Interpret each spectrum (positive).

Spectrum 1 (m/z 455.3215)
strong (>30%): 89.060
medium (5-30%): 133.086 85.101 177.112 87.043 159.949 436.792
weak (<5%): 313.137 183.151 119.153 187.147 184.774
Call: Likely formula C22H46O9 ([M+H]+, ion C22H47O9+). Class: Organooxygen compounds. Retention 8.1 min.
Possible structures for C22H46O9 [M+H]+ (probability): 16% CCCCCCOCCOCCOCCOCCOCCOCCOCCOCCO; 4% CCC(C)CCOCCOCCOCCOCCOCCOCCOCCOCCO; 80% other

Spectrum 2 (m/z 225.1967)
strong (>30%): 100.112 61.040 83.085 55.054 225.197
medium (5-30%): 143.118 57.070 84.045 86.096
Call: [M+H]+, C13H24N2O, O=C(NC1CCCCC1)NC1CCCCC1, Dicyclohexylurea [level 2] A positional isomer or stereoisomer could give the same spectrum. Belongs to Organic acids and derivatives > Organic carbonic acids and derivatives. Retention 8.1 min.

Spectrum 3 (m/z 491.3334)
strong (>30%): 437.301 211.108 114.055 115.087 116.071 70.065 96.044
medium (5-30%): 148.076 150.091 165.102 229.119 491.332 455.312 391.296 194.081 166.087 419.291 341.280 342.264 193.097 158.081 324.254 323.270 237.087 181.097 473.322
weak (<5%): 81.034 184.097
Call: Likely formula C24H46N2O8 ([M+H]+, ion C24H47N2O8+). Retention 8.0 min.

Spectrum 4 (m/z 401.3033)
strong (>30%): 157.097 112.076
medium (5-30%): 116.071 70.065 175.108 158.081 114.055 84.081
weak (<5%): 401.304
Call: Likely formula C21H40N2O5 ([M+H]+, ion C21H41N2O5+). Retention 8.0 min.

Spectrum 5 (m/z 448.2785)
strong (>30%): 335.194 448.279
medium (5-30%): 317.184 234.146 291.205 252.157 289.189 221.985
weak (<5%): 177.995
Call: Likely formula C22H39N3O5 ([M+Na]+, ion C22H39N3NaO5+). Class: Carboxylic acids and derivatives. Retention 8.2 min.

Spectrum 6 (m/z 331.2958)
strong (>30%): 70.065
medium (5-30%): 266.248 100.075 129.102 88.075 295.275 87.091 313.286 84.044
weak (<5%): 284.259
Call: Likely formula C18H38N2O3 ([M+H]+, ion C18H39N2O3+). Retention 8.2 min.

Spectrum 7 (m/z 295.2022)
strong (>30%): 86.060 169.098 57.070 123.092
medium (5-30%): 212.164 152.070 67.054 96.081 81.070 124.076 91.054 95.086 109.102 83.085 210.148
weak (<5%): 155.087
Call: Best ion formula, uncertain: C16H27N2O3+. Retention 8.2 min.

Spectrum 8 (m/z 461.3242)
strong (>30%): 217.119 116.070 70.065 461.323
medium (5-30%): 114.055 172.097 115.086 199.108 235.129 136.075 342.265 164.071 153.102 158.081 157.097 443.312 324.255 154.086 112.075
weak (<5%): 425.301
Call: Likely formula C23H44N2O7 ([M+H]+, ion C23H45N2O7+). Retention 8.0 min.

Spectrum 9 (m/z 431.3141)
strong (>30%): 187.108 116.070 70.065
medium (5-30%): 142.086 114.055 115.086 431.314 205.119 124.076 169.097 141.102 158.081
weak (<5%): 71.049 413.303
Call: Likely formula C22H42N2O6 ([M+H]+, ion C22H43N2O6+). Class: Carboxylic acids and derivatives. Retention 8.1 min.

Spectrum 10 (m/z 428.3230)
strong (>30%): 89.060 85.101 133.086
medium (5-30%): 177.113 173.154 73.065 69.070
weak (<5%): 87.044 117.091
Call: Likely formula C20H42O8 ([M+NH4]+, ion C20H46NO8+). Class: Organooxygen compounds. Retention 8.1 min.
Possible structures for C20H42O8 [M+NH4]+ (probability): 47% CCCCCCOCCOCCOCCOCCOCCOCCOCCO; 12% CCC(C)CCOCCOCCOCCOCCOCCOCCOCCO; 41% other

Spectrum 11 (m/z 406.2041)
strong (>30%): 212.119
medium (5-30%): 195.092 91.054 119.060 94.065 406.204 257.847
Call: Composition C26H24N5+; not identified further. Class: Benzene and substituted derivatives. Retention 8.1 min.

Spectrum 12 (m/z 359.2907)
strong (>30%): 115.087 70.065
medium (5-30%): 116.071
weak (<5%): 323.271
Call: Composition C19H39N2O4+; not identified further. Class: Carboxylic acids and derivatives. Retention 8.1 min.

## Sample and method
Sample origin: Burkholderia
MS platform: Orbitrap ID-X
Extract: butanol
Method: Orbitrap ID-X LC-MS/MS
Medium: M20
Project: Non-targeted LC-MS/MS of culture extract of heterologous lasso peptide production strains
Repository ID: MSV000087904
